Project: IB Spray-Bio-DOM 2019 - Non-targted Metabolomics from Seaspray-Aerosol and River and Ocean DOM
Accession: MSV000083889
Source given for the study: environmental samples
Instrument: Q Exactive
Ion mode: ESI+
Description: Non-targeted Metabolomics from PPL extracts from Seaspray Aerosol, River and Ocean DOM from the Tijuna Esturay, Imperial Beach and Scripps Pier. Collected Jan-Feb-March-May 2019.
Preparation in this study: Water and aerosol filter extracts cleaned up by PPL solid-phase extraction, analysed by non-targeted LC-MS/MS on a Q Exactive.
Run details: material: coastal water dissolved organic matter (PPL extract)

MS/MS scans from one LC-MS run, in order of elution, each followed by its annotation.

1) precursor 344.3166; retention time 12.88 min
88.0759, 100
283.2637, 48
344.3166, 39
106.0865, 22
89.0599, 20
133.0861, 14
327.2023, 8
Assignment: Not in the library, but it fragments like GABA-C16:0 (CCCCCCCCCCCCCCCC(=O)NCCCC(=O)O) offset by +2.0157 = +H2. Formula C20H41NO3, [M+H]+. The scaffold is a hypothesis.
Peak assignments: 88.0759 = C4H10NO+; 106.0865 = C4H12NO2+; 344.3166 = precursor

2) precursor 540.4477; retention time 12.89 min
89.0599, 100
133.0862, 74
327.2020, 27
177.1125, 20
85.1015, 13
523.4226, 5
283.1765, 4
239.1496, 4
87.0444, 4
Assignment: C28H62NO8+; most likely C28H58O8 as [M+NH4]+. No structure assigned. Likely class: Organooxygen compounds. Confidence 0.95.
Chance of each structure for C28H58O8 [M+NH4]+: CCCCCCCCCCCCCCOCCOCCOCCOCCOCCOCCOCCO: 0.57; other: 0.43
Peak assignments: 85.1015 = C6H13+; 87.0444 = C4H7O2+; 239.1496 = C10H23O6+; 283.1765 = C12H27O7+; 327.2020 = C14H31O8+; 523.4226 = C28H59O8+ (NH3 lost)

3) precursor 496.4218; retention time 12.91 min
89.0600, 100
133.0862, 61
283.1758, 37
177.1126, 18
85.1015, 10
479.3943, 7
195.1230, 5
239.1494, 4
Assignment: C26H58NO7+; most likely C26H54O7 as [M+NH4]+. No structure assigned. Likely class: Organooxygen compounds. Confidence 0.91.
Chance of each structure for C26H54O7 [M+NH4]+: 3,6,9,12,15,18-Hexaoxadotriacontan-1-ol, CCCCCCCCCCCCCCOCCOCCOCCOCCOCCOCCO: 0.30; CCCCCCCCCCCCC(C)OCCOCCOCCOCCOCCOCCO (in silico): 0.07; other: 0.63
Peak assignments: 85.1015 = C6H13+; 195.1230 = C8H19O5+; 239.1494 = C10H23O6+; 283.1758 = C12H27O7+; 479.3943 = C26H55O7+ (NH3 lost)

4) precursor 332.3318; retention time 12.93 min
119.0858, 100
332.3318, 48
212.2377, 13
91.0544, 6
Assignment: Ion formula C23H42N+; adduct and structure open. Likely class: Benzene and substituted derivatives. Confidence 1.00.
Peak assignments: 91.0544 = C7H7+; 119.0858 = C9H11+; 212.2377 = C14H30N+; 332.3318 = precursor

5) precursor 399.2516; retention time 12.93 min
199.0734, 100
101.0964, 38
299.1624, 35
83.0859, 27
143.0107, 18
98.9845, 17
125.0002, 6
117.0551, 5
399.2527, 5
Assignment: C18H39O7P, [M+H]+: Tri(butoxyethyl)phosphate or an isomer (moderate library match). CCCCOCCOP(=O)(OCCOCCCC)OCCOCCCC.
Peak assignments: 83.0859 = C6H11+; 98.9845 = H4O4P+; 101.0964 = C6H13O+; 125.0002 = C2H6O4P+; 143.0107 = C2H8O5P+; 199.0734 = C6H16O5P+; 299.1624 = C12H28O6P+; 399.2527 = precursor

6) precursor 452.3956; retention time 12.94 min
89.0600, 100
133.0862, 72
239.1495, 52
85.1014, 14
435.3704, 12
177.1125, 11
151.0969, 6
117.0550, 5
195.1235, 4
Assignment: C24H54NO6+; most likely C24H50O6 as [M+NH4]+. No structure assigned. Likely class: Organooxygen compounds. Confidence 0.95.
Chance of each structure for C24H50O6 [M+NH4]+: CCCCCCCCCCCCCCOCCOCCOCCOCCOCCO: 0.54; other: 0.46
Peak assignments: 85.1014 = C6H13+; 117.0550 = C5H9O3+; 151.0969 = C6H15O4+; 195.1235 = C8H19O5+; 239.1495 = C10H23O6+

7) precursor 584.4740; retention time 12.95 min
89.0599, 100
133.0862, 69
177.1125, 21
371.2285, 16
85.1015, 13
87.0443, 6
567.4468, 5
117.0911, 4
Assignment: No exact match. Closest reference: Polidocanol, CCCCCCCCCCCCOCCOCCOCCOCCOCCOCCOCCOCCOCCO ([M+NH4]+ 600.4681), shifted by -15.9949 (-O). Formula C30H62O9, [M+NH4]+. The formula is firmer than the structure.
Peak assignments: 85.1015 = C6H13+; 87.0443 = C4H7O2+; 89.0599 = C4H9O2+; 117.0911 = C6H13O2+; 177.1125 = C8H17O4+; 371.2285 = C16H35O9+; 567.4468 = C30H63O9+ (NH3 lost)

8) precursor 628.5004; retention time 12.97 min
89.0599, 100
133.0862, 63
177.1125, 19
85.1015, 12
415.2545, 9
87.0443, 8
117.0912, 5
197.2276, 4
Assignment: Level 3: related to the [M+NH4]+ ion of Polidocanol, CCCCCCCCCCCCOCCOCCOCCOCCOCCOCCOCCOCCOCCO, with +C2H4 (+28.0313 Da). So [M+NH4]+ of C32H66O10. Likely change: C2H4 more (chain two carbons longer, or two methyls). The formula is firmer than the structure.
Peak assignments: 85.1015 = C6H13+; 87.0443 = C4H7O2+; 89.0599 = C4H9O2+; 117.0912 = C6H13O2+; 177.1125 = C8H17O4+; 197.2276 = C14H29+; 415.2545 = C18H39O10+

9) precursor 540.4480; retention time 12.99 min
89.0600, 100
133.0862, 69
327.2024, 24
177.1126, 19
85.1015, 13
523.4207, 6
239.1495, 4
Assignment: C28H62NO8+; most likely C28H58O8 as [M+NH4]+. No structure assigned. Confidence 0.95.
Chance of each structure for C28H58O8 [M+NH4]+: CCCCCCCCCCCCCCOCCOCCOCCOCCOCCOCCOCCO: 0.57; other: 0.43
Peak assignments: 85.1015 = C6H13+; 239.1495 = C10H23O6+; 327.2024 = C14H31O8+; 523.4207 = C28H59O8+ (NH3 lost)

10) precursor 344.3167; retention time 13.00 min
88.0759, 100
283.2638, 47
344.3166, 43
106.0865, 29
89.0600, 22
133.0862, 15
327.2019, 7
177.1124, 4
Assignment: C20H42NO3+; most likely C20H41NO3 as [M+H]+. No structure assigned. Likely class: Fatty Acyls. Confidence 0.99.
Chance of each structure for C20H41NO3 [M+H]+: N,N-bis(2-hydroxyethyl)hexadecanamide, CCCCCCCCCCCCCCCC(=O)N(CCO)CCO: 0.22; 2-(2-hydroxyethylamino)ethyl hexadecanoate, CCCCCCCCCCCCCCCC(=O)OCCNCCO (in silico): 0.04; other: 0.74
Peak assignments: 88.0759 = C4H10NO+; 106.0865 = C4H12NO2+; 283.2638 = C18H35O2+ (C2H7NO lost); 344.3166 = precursor

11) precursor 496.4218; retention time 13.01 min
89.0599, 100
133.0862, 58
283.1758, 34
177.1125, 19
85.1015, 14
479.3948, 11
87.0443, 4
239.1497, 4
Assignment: C26H58NO7+; most likely C26H54O7 as [M+NH4]+. No structure assigned. Likely class: Organooxygen compounds. Confidence 0.90.
Chance of each structure for C26H54O7 [M+NH4]+: 3,6,9,12,15,18-Hexaoxadotriacontan-1-ol, CCCCCCCCCCCCCCOCCOCCOCCOCCOCCOCCO: 0.30; CCCCCCCCCCCCC(C)OCCOCCOCCOCCOCCOCCO (in silico): 0.07; other: 0.63
Peak assignments: 85.1015 = C6H13+; 87.0443 = C4H7O2+; 239.1497 = C10H23O6+; 283.1758 = C12H27O7+; 479.3948 = C26H55O7+ (NH3 lost)

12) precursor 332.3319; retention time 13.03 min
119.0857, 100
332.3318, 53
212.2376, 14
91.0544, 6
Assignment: Ion formula C23H42N+; adduct and structure open. Likely class: Benzene and substituted derivatives. Confidence 1.00.
Peak assignments: 91.0544 = C7H7+; 119.0857 = C9H11+; 212.2376 = C14H30N+; 332.3318 = precursor

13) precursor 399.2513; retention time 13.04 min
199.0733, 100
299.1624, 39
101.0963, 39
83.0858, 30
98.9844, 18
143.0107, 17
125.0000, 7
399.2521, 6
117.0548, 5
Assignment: Neutral formula C18H39O7P ([M+H]+); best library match Tri(butoxyethyl)phosphate, SMILES O=P(OCCOCCCC)(OCCOCCCC)OCCOCCCC.
Peak assignments: 83.0858 = C6H11+; 98.9844 = H4O4P+; 101.0963 = C6H13O+ from *CCOCCCC; 125.0000 = C2H6O4P+; 143.0107 = C2H8O5P+; 199.0733 = C6H16O5P+; 299.1624 = C12H28O6P+ from *OP(=O)(OCCOCCCC)OCCOCCCC; 399.2521 = precursor

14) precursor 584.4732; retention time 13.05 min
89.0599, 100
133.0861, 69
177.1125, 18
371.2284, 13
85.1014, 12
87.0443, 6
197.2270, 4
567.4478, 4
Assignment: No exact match. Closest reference: Polidocanol, CCCCCCCCCCCCOCCOCCOCCOCCOCCOCCOCCOCCOCCO ([M+NH4]+ 600.4681), shifted by -15.9949 (-O). That gives C30H62O9 ([M+NH4]+). The formula is firmer than the structure.
Peak assignments: 85.1014 = C6H13+; 87.0443 = C4H7O2+; 89.0599 = C4H9O2+; 177.1125 = C8H17O4+; 197.2270 = C14H29+; 371.2284 = C16H35O9+; 567.4478 = C30H63O9+ (NH3 lost)

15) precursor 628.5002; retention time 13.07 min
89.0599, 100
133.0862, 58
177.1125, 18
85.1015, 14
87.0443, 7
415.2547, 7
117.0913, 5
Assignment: Ion formula C32H70NO10+; adduct and structure open. Confidence 0.99.
Peak assignments: 85.1015 = C6H13+; 87.0443 = C4H7O2+; 89.0599 = C4H9O2+; 117.0913 = C6H13O2+; 177.1125 = C8H17O4+; 415.2547 = C18H39O10+

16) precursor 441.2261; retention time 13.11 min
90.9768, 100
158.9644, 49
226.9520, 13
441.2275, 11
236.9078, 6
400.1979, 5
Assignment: Not annotated.

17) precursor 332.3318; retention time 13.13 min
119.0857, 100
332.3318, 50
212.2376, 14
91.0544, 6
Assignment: Ion formula C23H42N+; adduct and structure open. Confidence 1.00.
Peak assignments: 91.0544 = C7H7+; 119.0857 = C9H11+; 212.2376 = C14H30N+; 332.3318 = precursor

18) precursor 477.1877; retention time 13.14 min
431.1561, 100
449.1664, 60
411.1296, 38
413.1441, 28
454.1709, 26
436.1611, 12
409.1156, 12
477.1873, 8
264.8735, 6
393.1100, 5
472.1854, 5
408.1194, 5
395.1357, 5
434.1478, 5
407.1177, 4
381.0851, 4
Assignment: Unknown.

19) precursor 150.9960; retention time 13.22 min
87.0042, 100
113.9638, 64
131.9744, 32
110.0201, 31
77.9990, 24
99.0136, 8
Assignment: No annotation.

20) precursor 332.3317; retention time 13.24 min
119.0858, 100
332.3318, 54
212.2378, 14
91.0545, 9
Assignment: Ion formula C23H42N+; adduct and structure open. Confidence 1.00.
Peak assignments: 91.0545 = C7H7+; 119.0858 = C9H11+; 212.2378 = C14H30N+; 332.3318 = precursor

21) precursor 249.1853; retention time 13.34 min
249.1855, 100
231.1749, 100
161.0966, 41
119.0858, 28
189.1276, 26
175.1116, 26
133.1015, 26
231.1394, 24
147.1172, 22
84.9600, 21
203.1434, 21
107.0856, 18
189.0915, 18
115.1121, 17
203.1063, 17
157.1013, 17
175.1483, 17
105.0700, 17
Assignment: Ion formula C16H25O2+; adduct and structure open. Confidence 1.00.
Peak assignments: 105.0700 = C8H9+; 107.0856 = C8H11+; 115.1121 = C7H15O+; 119.0858 = C9H11+; 147.1172 = C11H15+; 161.0966 = C11H13O+ (C5H12O lost); 175.1116 = C12H15O+ (C4H10O lost); 175.1483 = C13H19+ (C3H6O2 lost); 189.1276 = C13H17O+ (C3H8O lost); 203.1434 = C14H19O+ (C2H6O lost); 231.1749 = C16H23O+ (H2O lost); 249.1855 = precursor

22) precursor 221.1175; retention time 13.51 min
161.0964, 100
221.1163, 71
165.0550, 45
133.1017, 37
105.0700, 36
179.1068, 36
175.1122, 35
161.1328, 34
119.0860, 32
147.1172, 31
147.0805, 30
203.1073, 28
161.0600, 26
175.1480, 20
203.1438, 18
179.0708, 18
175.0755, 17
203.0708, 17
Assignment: Ion formula C13H17O3+; adduct and structure open. Confidence 1.00.
Peak assignments: 105.0700 = C8H9+; 119.0860 = C9H11+; 147.0805 = C10H11O+ (C3H6O2 lost); 147.1172 = C11H15+ (C2H2O3 lost); 161.0600 = C10H9O2+ (C3H8O lost); 161.0964 = C11H13O+ (C2H4O2 lost); 165.0550 = C9H9O3+ (C4H8 lost); 175.0755 = C11H11O2+ (C2H6O lost); 175.1122 = C12H15O+ (CH2O2 lost); 179.0708 = C10H11O3+ (C3H6 lost); 179.1068 = C11H15O2+ (C2H2O lost); 203.1073 = C13H15O2+ (H2O lost); 221.1163 = precursor

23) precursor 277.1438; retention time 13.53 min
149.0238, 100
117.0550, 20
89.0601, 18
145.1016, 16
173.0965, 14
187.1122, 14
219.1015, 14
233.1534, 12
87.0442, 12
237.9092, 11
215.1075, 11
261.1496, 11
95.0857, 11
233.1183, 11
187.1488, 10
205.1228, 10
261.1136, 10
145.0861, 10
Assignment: Ion formula C16H21O4+; adduct and structure open. Confidence 0.90.
Peak assignments: 87.0442 = C4H7O2+; 95.0857 = C7H11+; 117.0550 = C5H9O3+; 145.0861 = C7H13O3+; 145.1016 = C11H13+; 149.0238 = C8H5O3+; 173.0965 = C12H13O+; 187.1122 = C13H15O+ (C3H6O3 lost); 187.1488 = C14H19+ (C2H2O4 lost); 205.1228 = C13H17O2+ (C3H4O2 lost); 215.1075 = C14H15O2+ (C2H6O2 lost); 219.1015 = C13H15O3+ (C3H6O lost); 233.1183 = C14H17O3+ (C2H4O lost); 233.1534 = C15H21O2+ (CO2 lost)

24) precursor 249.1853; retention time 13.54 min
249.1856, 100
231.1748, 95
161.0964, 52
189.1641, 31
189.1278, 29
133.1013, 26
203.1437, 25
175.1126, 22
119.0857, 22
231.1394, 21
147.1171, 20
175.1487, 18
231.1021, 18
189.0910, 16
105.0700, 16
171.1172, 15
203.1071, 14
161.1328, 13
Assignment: Ion formula C16H25O2+; adduct and structure open. Confidence 1.00.
Peak assignments: 105.0700 = C8H9+; 119.0857 = C9H11+; 147.1171 = C11H15+; 161.0964 = C11H13O+ (C5H12O lost); 161.1328 = C12H17+ (C4H8O2 lost); 171.1172 = C13H15+ (C3H10O2 lost); 175.1126 = C12H15O+ (C4H10O lost); 175.1487 = C13H19+ (C3H6O2 lost); 189.1278 = C13H17O+ (C3H8O lost); 189.1641 = C14H21+ (C2H4O2 lost); 203.1437 = C14H19O+ (C2H6O lost); 231.1748 = C16H23O+ (H2O lost); 249.1856 = precursor

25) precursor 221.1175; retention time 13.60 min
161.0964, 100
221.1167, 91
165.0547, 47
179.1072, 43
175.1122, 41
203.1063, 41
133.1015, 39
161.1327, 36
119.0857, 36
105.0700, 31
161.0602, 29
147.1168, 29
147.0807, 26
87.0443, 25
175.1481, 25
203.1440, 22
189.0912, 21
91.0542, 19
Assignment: Ion formula C13H17O3+; adduct and structure open. Confidence 1.00.
Peak assignments: 87.0443 = C4H7O2+; 91.0542 = C7H7+; 105.0700 = C8H9+; 119.0857 = C9H11+; 147.0807 = C10H11O+ (C3H6O2 lost); 147.1168 = C11H15+ (C2H2O3 lost); 161.0602 = C10H9O2+ (C3H8O lost); 161.0964 = C11H13O+ (C2H4O2 lost); 165.0547 = C9H9O3+ (C4H8 lost); 175.1122 = C12H15O+ (CH2O2 lost); 179.1072 = C11H15O2+ (C2H2O lost); 189.0912 = C12H13O2+ (CH4O lost); 203.1063 = C13H15O2+ (H2O lost); 221.1167 = precursor

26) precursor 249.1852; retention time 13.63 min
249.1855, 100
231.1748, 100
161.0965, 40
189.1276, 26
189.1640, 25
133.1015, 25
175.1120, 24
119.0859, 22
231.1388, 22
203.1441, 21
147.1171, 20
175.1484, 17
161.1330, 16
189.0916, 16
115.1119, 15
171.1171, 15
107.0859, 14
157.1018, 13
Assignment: Ion formula C16H25O2+; adduct and structure open. Confidence 1.00.
Peak assignments: 107.0859 = C8H11+; 115.1119 = C7H15O+; 119.0859 = C9H11+; 147.1171 = C11H15+; 161.0965 = C11H13O+ (C5H12O lost); 161.1330 = C12H17+ (C4H8O2 lost); 171.1171 = C13H15+ (C3H10O2 lost); 175.1120 = C12H15O+ (C4H10O lost); 175.1484 = C13H19+ (C3H6O2 lost); 189.1276 = C13H17O+ (C3H8O lost); 189.1640 = C14H21+ (C2H4O2 lost); 203.1441 = C14H19O+ (C2H6O lost); 231.1748 = C16H23O+ (H2O lost); 249.1855 = precursor

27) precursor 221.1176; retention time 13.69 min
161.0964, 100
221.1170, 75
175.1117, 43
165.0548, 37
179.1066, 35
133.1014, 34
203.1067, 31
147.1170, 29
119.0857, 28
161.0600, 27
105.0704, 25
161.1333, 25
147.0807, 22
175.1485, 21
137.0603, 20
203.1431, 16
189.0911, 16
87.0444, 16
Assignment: Ion formula C13H17O3+; adduct and structure open. Confidence 1.00.
Peak assignments: 87.0444 = C4H7O2+; 105.0704 = C8H9+; 119.0857 = C9H11+; 137.0603 = C8H9O2+ (C5H8O lost); 147.0807 = C10H11O+ (C3H6O2 lost); 147.1170 = C11H15+ (C2H2O3 lost); 161.0600 = C10H9O2+ (C3H8O lost); 161.0964 = C11H13O+ (C2H4O2 lost); 165.0548 = C9H9O3+ (C4H8 lost); 175.1117 = C12H15O+ (CH2O2 lost); 179.1066 = C11H15O2+ (C2H2O lost); 189.0911 = C12H13O2+ (CH4O lost); 203.1067 = C13H15O2+ (H2O lost); 221.1170 = precursor

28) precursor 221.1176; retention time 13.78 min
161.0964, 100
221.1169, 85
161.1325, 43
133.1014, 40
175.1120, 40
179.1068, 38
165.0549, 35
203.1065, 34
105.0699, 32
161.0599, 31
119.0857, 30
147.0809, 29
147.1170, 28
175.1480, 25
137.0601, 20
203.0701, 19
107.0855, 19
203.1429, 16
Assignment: Ion formula C13H17O3+; adduct and structure open. Confidence 1.00.
Chance of each structure: CC12CCC(=O)C(CCC(=O)O)C1CCC2=O as [M+H-H2O]+: 0.07; CC(=O)C=CC12OC1(C)C=CC(=O)C2(C)C as [M+H]+: 0.05; other: 0.88
Peak assignments: 105.0699 = C8H9+; 107.0855 = C8H11+; 119.0857 = C9H11+; 137.0601 = C8H9O2+ (C5H8O lost); 147.0809 = C10H11O+ (C3H6O2 lost); 147.1170 = C11H15+ (C2H2O3 lost); 161.0599 = C10H9O2+ (C3H8O lost); 161.0964 = C11H13O+ (C2H4O2 lost); 165.0549 = C9H9O3+ (C4H8 lost); 175.1120 = C12H15O+ (CH2O2 lost); 179.1068 = C11H15O2+ (C2H2O lost); 203.1065 = C13H15O2+ (H2O lost); 221.1169 = precursor

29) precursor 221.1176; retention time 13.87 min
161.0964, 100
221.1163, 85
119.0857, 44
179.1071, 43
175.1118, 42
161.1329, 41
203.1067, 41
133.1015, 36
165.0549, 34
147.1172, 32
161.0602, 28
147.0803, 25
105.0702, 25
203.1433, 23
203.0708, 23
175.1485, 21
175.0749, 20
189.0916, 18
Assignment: Ion formula C13H17O3+; adduct and structure open. Confidence 1.00.
Peak assignments: 105.0702 = C8H9+; 119.0857 = C9H11+; 147.0803 = C10H11O+ (C3H6O2 lost); 147.1172 = C11H15+ (C2H2O3 lost); 161.0602 = C10H9O2+ (C3H8O lost); 161.0964 = C11H13O+ (C2H4O2 lost); 165.0549 = C9H9O3+ (C4H8 lost); 175.0749 = C11H11O2+ (C2H6O lost); 175.1118 = C12H15O+ (CH2O2 lost); 179.1071 = C11H15O2+ (C2H2O lost); 189.0916 = C12H13O2+ (CH4O lost); 203.1067 = C13H15O2+ (H2O lost); 221.1163 = precursor
